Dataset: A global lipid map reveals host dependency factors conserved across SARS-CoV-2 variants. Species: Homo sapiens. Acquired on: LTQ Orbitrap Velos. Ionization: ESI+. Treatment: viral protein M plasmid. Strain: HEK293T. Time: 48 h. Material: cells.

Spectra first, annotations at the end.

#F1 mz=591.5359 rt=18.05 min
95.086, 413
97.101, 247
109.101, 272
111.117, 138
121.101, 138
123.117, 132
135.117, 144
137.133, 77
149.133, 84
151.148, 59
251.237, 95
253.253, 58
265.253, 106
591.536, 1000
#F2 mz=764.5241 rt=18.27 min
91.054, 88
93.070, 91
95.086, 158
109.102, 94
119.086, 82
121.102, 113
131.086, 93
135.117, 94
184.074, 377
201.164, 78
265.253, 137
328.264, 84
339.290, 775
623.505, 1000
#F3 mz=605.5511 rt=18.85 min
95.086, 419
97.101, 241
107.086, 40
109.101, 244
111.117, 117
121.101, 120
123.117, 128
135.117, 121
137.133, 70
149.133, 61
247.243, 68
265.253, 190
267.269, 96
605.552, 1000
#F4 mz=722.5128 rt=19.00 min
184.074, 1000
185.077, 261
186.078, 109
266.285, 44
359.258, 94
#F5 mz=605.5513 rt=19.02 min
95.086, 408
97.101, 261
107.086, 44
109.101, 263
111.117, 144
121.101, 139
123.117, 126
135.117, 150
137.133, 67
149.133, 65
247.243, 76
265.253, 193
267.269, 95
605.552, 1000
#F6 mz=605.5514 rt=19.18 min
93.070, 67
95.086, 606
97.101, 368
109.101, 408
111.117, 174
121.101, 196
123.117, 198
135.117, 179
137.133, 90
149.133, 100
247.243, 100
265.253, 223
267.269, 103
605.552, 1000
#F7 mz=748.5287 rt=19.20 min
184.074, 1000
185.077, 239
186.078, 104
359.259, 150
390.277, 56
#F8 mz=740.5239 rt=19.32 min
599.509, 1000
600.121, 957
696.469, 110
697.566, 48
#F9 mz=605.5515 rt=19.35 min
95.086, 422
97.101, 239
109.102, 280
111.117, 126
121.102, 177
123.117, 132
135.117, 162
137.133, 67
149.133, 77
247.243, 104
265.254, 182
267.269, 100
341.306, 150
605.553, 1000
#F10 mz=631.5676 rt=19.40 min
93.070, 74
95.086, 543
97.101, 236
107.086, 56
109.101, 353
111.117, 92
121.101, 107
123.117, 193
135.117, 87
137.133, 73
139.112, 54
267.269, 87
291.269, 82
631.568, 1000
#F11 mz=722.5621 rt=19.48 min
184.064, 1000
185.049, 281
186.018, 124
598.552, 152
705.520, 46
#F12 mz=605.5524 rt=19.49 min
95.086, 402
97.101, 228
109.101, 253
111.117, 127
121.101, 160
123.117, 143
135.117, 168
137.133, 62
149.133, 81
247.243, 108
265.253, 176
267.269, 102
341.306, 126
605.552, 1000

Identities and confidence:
F1 (591.5359): Likely formula C38H72O5 ([M+H-H2O]+, ion C38H71O4+). Class: Glycerolipids.
Peaks:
591.536 C38H71O4+ (precursor)
265.253 C18H33O+
253.253 C17H33O+
251.237 C17H31O+
151.148 C11H19+
149.133 C11H17+
137.133 C10H17+
135.117 C10H15+
123.117 C9H15+
121.101 C9H13+
111.117 C8H15+
109.101 C8H13+
97.101 C7H13+
95.086 C7H11+
F2 (764.5241): Composition C43H75NO8P+; not identified further. Class: Glycerophospholipids.
Peaks:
623.505 C41H67O4+
339.290 C21H39O3+
328.264 C22H34NO+
265.253 C18H33O+
201.164 C15H21+
184.074 C5H15NO4P+
135.117 C10H15+
131.086 C10H11+
121.102 C9H13+
119.086 C9H11+
109.102 C8H13+
95.086 C7H11+
93.070 C7H9+
91.054 C7H7+
F3 (605.5511): Likely formula C39H74O5 ([M+H-H2O]+, ion C39H73O4+). Class: Glycerolipids.
Peaks:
605.552 C39H73O4+ (precursor)
267.269 C18H35O+
265.253 C18H33O+
247.243 C18H31+
149.133 C11H17+
137.133 C10H17+
135.117 C10H15+
123.117 C9H15+
121.101 C9H13+
111.117 C8H15+
109.101 C8H13+
107.086 C8H11+
97.101 C7H13+
95.086 C7H11+
F4 (722.5128): Composition C41H73NO7P+; not identified further. Class: Glycerophospholipids.
Peaks:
359.258 C23H35O3+
266.285 C18H36N+
184.074 C5H15NO4P+
F5 (605.5513): Likely formula C39H74O5 ([M+H-H2O]+, ion C39H73O4+). Class: Glycerolipids.
Peaks:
605.552 C39H73O4+ (precursor)
267.269 C18H35O+
265.253 C18H33O+
247.243 C18H31+
149.133 C11H17+
137.133 C10H17+
135.117 C10H15+
123.117 C9H15+
121.101 C9H13+
111.117 C8H15+
109.101 C8H13+
107.086 C8H11+
97.101 C7H13+
95.086 C7H11+
F6 (605.5514): Composition C39H73O4+; not identified further. Class: Glycerolipids.
Peaks:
605.552 C39H73O4+ (precursor)
267.269 C18H35O+
265.253 C18H33O+
247.243 C18H31+
149.133 C11H17+
137.133 C10H17+
135.117 C10H15+
123.117 C9H15+
121.101 C9H13+
111.117 C8H15+
109.101 C8H13+
97.101 C7H13+
95.086 C7H11+
93.070 C7H9+
F7 (748.5287): Composition C43H75NO7P+; not identified further. Class: Glycerophospholipids.
Peaks:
390.277 C20H41NO4P+
359.259 C23H35O3+
184.074 C5H15NO4P+
F8 (740.5239): Fragments are those of a phosphatidylethanolamine. Mass fits PE 36:4, C41H74NO8P, as [M+H]+. Sum composition; the individual chains are not resolved.
F9 (605.5515): Composition C39H73O4+; not identified further. Class: Glycerolipids.
Peaks:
605.553 C39H73O4+ (precursor)
341.306 C21H41O3+
267.269 C18H35O+
265.254 C18H33O+
247.243 C18H31+
149.133 C11H17+
137.133 C10H17+
135.117 C10H15+
123.117 C9H15+
121.102 C9H13+
111.117 C8H15+
109.102 C8H13+
97.101 C7H13+
95.086 C7H11+
F10 (631.5676): Best ion formula, uncertain: C41H75O4+.
Peaks:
631.568 C41H75O4+ (precursor)
291.269 C20H35O+
267.269 C18H35O+
139.112 C9H15O+
137.133 C10H17+
135.117 C10H15+
123.117 C9H15+
121.101 C9H13+
111.117 C8H15+
109.101 C8H13+
107.086 C8H11+
97.101 C7H13+
95.086 C7H11+
93.070 C7H9+
F11 (722.5621): Unknown.
F12 (605.5524): Likely formula C39H74O5 ([M+H-H2O]+, ion C39H73O4+). Class: Glycerolipids.
Peaks:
605.552 C39H73O4+ (precursor)
341.306 C21H41O3+
267.269 C18H35O+
265.253 C18H33O+
247.243 C18H31+
149.133 C11H17+
137.133 C10H17+
135.117 C10H15+
123.117 C9H15+
121.101 C9H13+
111.117 C8H15+
109.101 C8H13+
97.101 C7H13+
95.086 C7H11+
